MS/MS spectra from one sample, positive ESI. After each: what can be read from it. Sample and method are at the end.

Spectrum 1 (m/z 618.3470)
> 201.112 1000 = C10H17O4+
> 129.054 315 = C6H9O3+
> 183.101 309 = C10H15O3+
> 111.044 242 = C6H7O2+
> 401.216 165 = C20H33O8+
> 255.159 162 = C14H23O4+
> 329.159 119 = C16H25O7+
> 101.060 63 = C5H9O2+
> 147.065 62 = C6H11O4+
> 311.148 55 = C16H23O6+
> 383.205 51 = C20H31O7+
Call: (AA-BD)3 cyclic, O=C1CCCCC(=O)OCCCCOC(=O)CCCCC(=O)OCCCCOC(=O)CCCCC(=O)OCCCCO1 or a close isomer (C30H48O12, [M+NH4]+). Likely class: Carboxylic acids and derivatives. Estimated probability 0.93. RT 4017 s.
Chance of each structure for C30H48O12 [M+NH4]+: (AA-BD)3 cyclic, O=C1CCCCC(=O)OCCCCOC(=O)CCCCC(=O)OCCCCOC(=O)CCCCC(=O)OCCCCO1 (41%) | not listed (59%)

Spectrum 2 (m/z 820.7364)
> 184.073 1000
> 547.471 215 = C35H63O4+
> 549.487 149 = C35H65O4+
> 523.472 103 = C33H63O4+
> 575.501 92 = C37H67O4+
> 551.503 85 = C35H67O4+
> 95.085 78 = C7H11+
> 521.456 73 = C33H61O4+
> 109.101 61 = C8H13+
> 313.273 51 = C19H37O3+
> 135.117 43 = C10H15+
> 123.117 42 = C9H15+
> 577.518 36
> 137.132 35
> 97.101 30
> 121.101 28
> 239.237 27
> 237.220 25
> 111.117 21
Call: Level 3: TG 48:2 | C51H94O6 | [M+NH4]+. RT 4012 s.

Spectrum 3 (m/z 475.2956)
> 363.171 1000 = C20H28O4P+
> 307.109 699 = C16H20O4P+
> 419.233 672 = C24H36O4P+
> 251.046 188 = C12H12O4P+
> 155.010 23
> 91.058 22
Call: C28H44O4P+; most likely C28H43O4P as [M+H]+. No structure assigned. Estimated probability 0.99. RT 4107 s.
Chance of each structure for C28H43O4P [M+H]+: bis(2,4-ditert-butylphenyl) hydrogen phosphate, CC(C)(C)c1ccc(OP(=O)(O)Oc2ccc(C(C)(C)C)cc2C(C)(C)C)c(C(C)(C)C)c1 (36%) | not listed (64%)

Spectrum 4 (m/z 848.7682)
> 95.085 1000 = C7H11+
> 109.101 690 = C8H13+
> 121.101 403 = C9H13+
> 575.502 386 = C37H67O4+
> 123.117 383 = C9H15+
> 135.117 372 = C10H15+
> 97.101 293 = C7H13+
> 577.512 246
> 551.504 210 = C35H67O4+
> 549.490 203
> 313.274 179 = C19H37O3+
> 137.132 170 = C10H17+
> 149.132 148 = C11H17+
> 93.070 143 = C7H9+
> 107.085 139 = C8H11+
> 265.252 132 = C18H33O+
> 239.237 113 = C16H31O+
> 111.117 107 = C8H15+
> 339.288 84 = C21H39O3+
> 324.016 80
> 177.164 79 = C13H21+
> 237.221 70 = C16H29O+
> 407.437 64
> 596.932 64
> 406.129 61
> 705.504 60
> 236.234 60
> 555.042 60
Call: Level 3: TG 50:2 | C53H98O6 | [M+NH4]+. Only the total of carbons and double bonds is known. RT 4097 s.

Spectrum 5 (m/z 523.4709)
> 95.085 1000 = C7H11+
> 109.101 673 = C8H13+
> 523.471 475 = precursor
> 123.117 386 = C9H15+
> 97.101 268 = C7H13+
> 211.205 176 = C14H27O+
> 137.132 171 = C10H17+
> 111.117 153 = C8H15+
> 239.236 103 = C16H31O+
> 151.148 51 = C11H19+
> 193.195 41 = C14H25+
> 125.132 25
> 221.225 22
> 165.164 22
Call: The ion is C33H63O4+. Estimated probability 0.96. RT 4061 s.

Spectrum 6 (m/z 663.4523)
> 495.264 1000 = C30H40O4P+
> 439.202 493 = C26H32O4P+
> 551.327 227 = C34H48O4P+
> 383.140 104 = C22H24O4P+
> 607.389 26 = C38H56O4P+
Call: Level 2: Tris(2,4-di-tert-butylphenyl)phosphate | C42H63O4P | [M+H]+ | CC(C)(C)c1ccc(OP(=O)(Oc2ccc(C(C)(C)C)cc2C(C)(C)C)Oc2ccc(C(C)(C)C)cc2C(C)(C)C)c(C(C)(C)C)c1. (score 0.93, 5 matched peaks). RT 4015 s.

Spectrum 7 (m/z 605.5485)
> 95.085 1000 = C7H11+
> 605.548 889 = precursor
> 109.101 685 = C8H13+
> 97.101 549 = C7H13+
> 135.117 393 = C10H15+
> 121.101 366 = C9H13+
> 123.117 334 = C9H15+
> 111.117 273 = C8H15+
> 265.252 264 = C18H33O+
> 149.132 197 = C11H17+
> 247.241 147 = C18H31+
> 137.132 143 = C10H17+
> 107.085 123 = C8H11+
> 151.148 94 = C11H19+
> 93.070 84 = C7H9+
> 165.163 79 = C12H21+
> 267.268 79 = C18H35O+
> 163.147 67 = C12H19+
> 125.132 53 = C9H17+
> 153.127 48 = C10H17O+
> 177.164 38
> 113.096 24
> 191.180 23
> 249.258 23
> 179.179 21
Call: C39H73O4+; most likely C39H74O5 as [M+H-H2O]+. No structure assigned. Estimated probability 0.95. RT 4100 s.

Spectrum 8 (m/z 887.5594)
> 283.018 1000 = C6H13NaO9P+
> 605.548 186
> 184.073 107 = C9H12O4+•
> 265.009 34
> 627.531 31
> 341.304 24
Call: C45H85NaO13P+; most likely C45H85O13P as [M+Na]+. No structure assigned. Estimated probability 0.99. RT 3986 s.

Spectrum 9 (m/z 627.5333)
> 341.304 1000 = C21H41O3+
> 95.085 375 = C7H11+
> 119.085 237 = C9H11+
> 627.533 229 = precursor
> 109.101 223 = C8H13+
> 91.054 197 = C7H7+
> 105.070 187 = C8H9+
> 133.101 181 = C10H13+
> 203.179 168 = C15H23+
> 93.070 134 = C7H9+
> 97.101 128 = C7H13+
> 123.117 122 = C9H15+
> 121.101 120 = C9H13+
> 131.085 109 = C10H11+
> 107.085 104 = C8H11+
> 147.116 96 = C11H15+
> 395.315 79 = C24H43O4+
> 117.070 74 = C9H9+
> 135.116 66 = C10H15+
> 145.101 60 = C11H13+
> 111.117 57 = C8H15+
> 137.132 54 = C10H17+
> 129.070 52 = C10H9+
> 269.225 50 = C20H29+
> 171.117 50 = C13H15+
> 157.101 48 = C12H13+
> 161.132 47 = C12H17+
> 267.268 46 = C18H35O+
Call: C41H71O4+; most likely C41H72O5 as [M+H-H2O]+. No structure assigned. Estimated probability 0.95. RT 3998 s.

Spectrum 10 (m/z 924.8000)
> 579.533 1000 = C37H71O4+
> 95.085 286 = C7H11+
> 109.101 252 = C8H13+
> 651.539 173
> 623.502 166 = C41H67O4+
> 131.086 137 = C10H11+
> 341.305 110 = C21H41O3+
> 123.117 91 = C9H15+
> 111.117 90 = C8H15+
> 97.101 89 = C7H13+
> 91.054 84 = C7H7+
> 119.086 82 = C9H11+
> 105.069 80 = C8H9+
> 147.117 78 = C11H15+
> 133.100 65 = C10H13+
> 761.894 64
> 598.959 61
> 697.538 61 = C44H73O6+
> 792.532 59
> 351.922 55
> 303.271 52
> 468.393 51
> 762.017 51
> 226.861 50
Call: C59H106NO6+; most likely C59H102O6 as [M+NH4]+. No structure assigned. Likely class: Glycerolipids. Estimated probability 1.00. RT 4098 s.

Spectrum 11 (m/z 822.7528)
> 549.487 1000 = C35H65O4+
> 523.471 918 = C33H63O4+
> 577.518 908 = C37H69O4+
> 95.085 237 = C7H11+
> 109.101 179 = C8H13+
> 265.252 163 = C18H33O+
> 123.117 132 = C9H15+
> 211.205 122 = C14H27O+
> 97.101 116 = C7H13+
> 239.236 113 = C16H31O+
> 184.073 106
> 111.117 77 = C8H15+
> 137.132 72 = C10H17+
> 135.117 64 = C10H15+
> 551.503 58 = C35H67O4+
> 247.241 46 = C18H31+
> 121.101 46 = C9H13+
> 149.132 35
> 313.272 31
> 151.148 30
> 193.195 27
> 285.242 25
> 495.442 24
Call: triacylglycerol; TG 48:1; C51H96O6; [M+NH4]+. RT 4042 s.

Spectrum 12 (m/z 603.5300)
> 603.533 1000 = precursor
> 95.085 757 = C7H11+
> 109.101 508 = C8H13+
> 121.101 419 = C9H13+
> 135.117 400 = C10H15+
> 97.101 338 = C7H13+
> 265.252 311 = C18H33O+
> 123.117 262 = C9H15+
> 149.132 211 = C11H17+
> 111.117 195 = C8H15+
> 247.242 140 = C18H31+
> 107.085 137 = C8H11+
> 93.070 121 = C7H9+
> 137.132 121 = C10H17+
> 163.148 107 = C12H19+
> 151.148 82 = C11H19+
> 165.163 81 = C12H21+
> 263.237 52 = C18H31O+
> 177.163 52 = C13H21+
> 153.127 51 = C10H17O+
> 133.101 44 = C10H13+
> 161.132 44 = C12H17+
> 341.304 39 = C21H41O3+
> 147.117 33 = C11H15+
> 119.085 32 = C9H11+
> 191.179 31 = C14H23+
> 111.080 31 = C7H11O+
> 97.065 30
Call: C39H71O4+; most likely C39H72O5 as [M+H-H2O]+. No structure assigned. Estimated probability 0.96. RT 3983 s.

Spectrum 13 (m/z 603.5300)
> 95.085 1000 = C7H11+
> 603.534 791 = precursor
> 121.101 698 = C9H13+
> 135.117 680 = C10H15+
> 109.101 658 = C8H13+
> 97.101 555 = C7H13+
> 265.252 476 = C18H33O+
> 149.132 374 = C11H17+
> 123.117 312 = C9H15+
> 247.242 260 = C18H31+
> 111.117 258 = C8H15+
> 107.085 202 = C8H11+
> 93.070 196 = C7H9+
> 163.148 153 = C12H19+
> 151.148 128 = C11H19+
> 137.132 118 = C10H17+
> 165.163 109 = C12H21+
> 139.111 65 = C9H15O+
> 153.127 63 = C10H17O+
> 111.080 62 = C7H11O+
> 177.164 57 = C13H21+
> 125.132 47 = C9H17+
> 191.179 47 = C14H23+
> 99.080 46 = C6H11O+
> 97.065 45 = C6H9O+
> 113.096 45 = C7H13O+
> 125.096 43 = C8H13O+
> 266.256 43
Call: C39H71O4+; most likely C39H72O5 as [M+H-H2O]+. No structure assigned. Likely class: Glycerolipids. Estimated probability 0.96. RT 4114 s.

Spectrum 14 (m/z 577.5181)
> 95.085 1000 = C7H11+
> 577.518 885 = precursor
> 109.101 714 = C8H13+
> 97.101 457 = C7H13+
> 135.117 373 = C10H15+
> 121.101 364 = C9H13+
> 123.117 347 = C9H15+
> 265.252 261 = C18H33O+
> 111.117 203 = C8H15+
> 149.132 191 = C11H17+
> 137.132 158 = C10H17+
> 239.236 152 = C16H31O+
> 247.242 135 = C18H31+
> 107.085 111 = C8H11+
> 93.070 108 = C7H9+
> 151.148 103 = C11H19+
> 163.148 88 = C12H19+
> 165.164 71 = C12H21+
> 125.132 46 = C9H17+
> 221.227 37
> 153.127 37
> 111.080 32
> 99.080 30
> 177.163 29
> 113.096 25
> 97.065 22
> 181.159 22
> 191.179 22
Call: The ion is C37H69O4+. Likely class: Glycerolipids. Estimated probability 1.00. RT 4002 s.

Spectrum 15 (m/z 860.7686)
> 184.073 1000
> 561.486 695 = C36H65O4+
> 575.502 447 = C37H67O4+
> 589.517 407 = C38H69O4+
> 95.085 183 = C7H11+
> 121.101 182 = C9H13+
> 135.117 156 = C10H15+
> 109.101 143 = C8H13+
> 603.534 137 = C39H71O4+
> 265.252 136 = C18H33O+
> 185.077 123
> 563.501 119 = C36H67O4+
> 283.018 98
> 97.101 79 = C7H13+
> 237.220 78 = C16H29O+
> 123.116 77 = C9H15+
> 149.133 74 = C11H17+
> 251.237 73 = C17H31O+
> 587.501 62 = C38H67O4+
> 339.289 55 = C21H39O3+
> 601.519 52 = C39H69O4+
> 111.117 52 = C8H15+
> 137.131 49 = C10H17+
> 107.085 47 = C8H11+
> 247.242 46 = C18H31+
> 163.147 43 = C12H19+
> 219.211 43 = C16H27+
> 207.998 37
Call: [M+NH4]+ of TG 51:3, C54H98O6 (rule-based lipid annotation). Sum composition; the individual chains are not resolved. RT 4011 s.

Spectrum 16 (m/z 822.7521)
> 549.487 1000 = C35H65O4+
> 551.502 499 = C35H67O4+
> 523.471 415 = C33H63O4+
> 577.518 366 = C37H69O4+
> 95.085 203 = C7H11+
> 184.073 191
> 109.101 160 = C8H13+
> 239.237 138 = C16H31O+
> 123.117 109 = C9H15+
> 313.273 106 = C19H37O3+
> 97.101 81 = C7H13+
> 521.456 80 = C33H61O4+
> 135.117 75 = C10H15+
> 137.132 73 = C10H17+
> 121.101 68 = C9H13+
> 237.221 57 = C16H29O+
> 211.205 54 = C14H27O+
> 111.117 54 = C8H15+
> 265.252 50 = C18H33O+
> 579.534 47 = C37H71O4+
> 219.211 35
> 149.132 34
> 285.242 28
> 151.148 25
> 247.241 21
Call: [M+NH4]+ of TG 48:1, C51H96O6 (rule-based lipid annotation). RT 4102 s.

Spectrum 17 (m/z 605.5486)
> 95.085 1000 = C7H11+
> 605.549 874 = precursor
> 109.101 700 = C8H13+
> 97.101 517 = C7H13+
> 135.117 381 = C10H15+
> 121.101 379 = C9H13+
> 123.117 340 = C9H15+
> 265.252 292 = C18H33O+
> 111.117 264 = C8H15+
> 149.132 195 = C11H17+
> 107.085 147 = C8H11+
> 137.132 141 = C10H17+
> 247.241 127 = C18H31+
> 151.147 105 = C11H19+
> 93.070 102 = C7H9+
> 267.268 85 = C18H35O+
> 163.148 77 = C12H19+
> 165.163 72 = C12H21+
> 153.127 44 = C10H17O+
> 177.164 36
> 97.065 34
> 125.132 33
> 249.257 32
> 111.080 30
> 113.096 26
> 99.080 25
> 191.178 21
Call: C39H73O4+; most likely C39H74O5 as [M+H-H2O]+. No structure assigned. Estimated probability 0.95. RT 3975 s.

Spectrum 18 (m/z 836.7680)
> 563.502 1000 = C36H67O4+
> 537.487 965 = C34H65O4+
> 577.518 643 = C37H69O4+
> 549.486 463 = C35H65O4+
> 184.073 326
> 95.085 300 = C7H11+
> 591.533 277 = C38H71O4+
> 565.517 248 = C36H69O4+
> 109.101 235 = C8H13+
> 123.117 159 = C9H15+
> 265.252 157 = C18H33O+
> 97.101 154 = C7H13+
> 135.117 101 = C10H15+
> 111.117 101 = C8H15+
> 137.132 98 = C10H17+
> 239.236 98 = C16H31O+
> 121.101 82 = C9H13+
> 523.471 56 = C33H63O4+
> 151.148 54 = C11H19+
> 535.470 54 = C34H63O4+
> 247.241 50 = C18H31+
> 125.132 47 = C9H17+
> 551.504 46 = C35H67O4+
> 149.132 42 = C11H17+
> 211.205 36
> 605.546 34
> 225.220 30
> 165.163 30
Call: [M+NH4]+ of TG 49:1, C52H98O6 (rule-based lipid annotation). RT 4082 s.

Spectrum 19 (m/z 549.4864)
> 95.085 1000 = C7H11+
> 109.101 519 = C8H13+
> 121.101 422 = C9H13+
> 97.101 388 = C7H13+
> 135.117 340 = C10H15+
> 123.117 248 = C9H15+
> 93.070 159 = C7H9+
> 107.085 152 = C8H11+
> 149.132 147 = C11H17+
> 111.117 120 = C8H15+
> 137.132 118 = C10H17+
> 163.148 57 = C12H19+
> 219.210 43 = C16H27+
> 125.096 39
> 139.112 38
> 151.148 34
> 111.080 34
> 237.221 33
> 265.252 31
> 97.065 31
> 99.080 30
> 211.206 27
> 247.241 26
> 153.127 23
> 165.163 21
> 177.163 20
Call: The ion is C35H65O4+. Likely class: Glycerolipids. Estimated probability 0.99. RT 3966 s.

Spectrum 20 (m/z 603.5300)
> 95.085 1000 = C7H11+
> 603.534 895 = precursor
> 135.117 716 = C10H15+
> 121.101 712 = C9H13+
> 109.101 685 = C8H13+
> 97.101 542 = C7H13+
> 265.252 482 = C18H33O+
> 149.132 366 = C11H17+
> 123.117 317 = C9H15+
> 111.117 269 = C8H15+
> 247.242 262 = C18H31+
> 107.085 221 = C8H11+
> 93.070 194 = C7H9+
> 163.148 164 = C12H19+
> 137.132 135 = C10H17+
> 151.148 121 = C11H19+
> 165.164 115 = C12H21+
> 153.127 75 = C10H17O+
> 177.163 70 = C13H21+
> 111.080 69 = C7H11O+
> 139.111 65 = C9H15O+
> 191.179 53 = C14H23+
> 125.132 46 = C9H17+
> 339.289 41 = C21H39O3+
> 99.080 41 = C6H11O+
> 97.065 40 = C6H9O+
> 205.195 38
> 113.096 37
Call: C39H71O4+; most likely C39H72O5 as [M+H-H2O]+. No structure assigned. Estimated probability 0.96. RT 4046 s.

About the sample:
Species: Homo sapiens
MS platform: LTQ Orbitrap Velos
Preparation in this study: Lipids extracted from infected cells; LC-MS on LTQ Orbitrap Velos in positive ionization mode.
Sample metadata: method: lipidomics, positive ionization, LTQ Orbitrap Velos; material: cells; treatment: mock infection; time: 0 h post-infection; dose: MOI 5; strain: 2B4
Title: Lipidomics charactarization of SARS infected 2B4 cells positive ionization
